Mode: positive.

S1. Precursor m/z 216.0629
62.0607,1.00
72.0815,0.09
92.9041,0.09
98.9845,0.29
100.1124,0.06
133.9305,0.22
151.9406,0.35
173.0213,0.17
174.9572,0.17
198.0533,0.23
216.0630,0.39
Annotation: glycerol-3-phosphoethanolamine, NCCOP(=O)(O)OCC(O)CO; C5H14NO6P, [M+H]+. No standard was run. Estimated probability 0.92. Observed at 5.6 min.
Chance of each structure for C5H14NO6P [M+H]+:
- glycerol-3-phosphoethanolamine, NCCOP(=O)(O)OCC(O)CO: 0.92
- something else: 0.08
Peak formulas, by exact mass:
- 62.0607: C2H8NO+
- 72.0815: C4H10N+
- 98.9845: H4O4P+
- 173.0213: C3H10O6P+
- 198.0533: C5H13NO5P+
- 216.0630: C5H15NO6P+ precursor

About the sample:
MS platform: Q Exactive Plus
Preparation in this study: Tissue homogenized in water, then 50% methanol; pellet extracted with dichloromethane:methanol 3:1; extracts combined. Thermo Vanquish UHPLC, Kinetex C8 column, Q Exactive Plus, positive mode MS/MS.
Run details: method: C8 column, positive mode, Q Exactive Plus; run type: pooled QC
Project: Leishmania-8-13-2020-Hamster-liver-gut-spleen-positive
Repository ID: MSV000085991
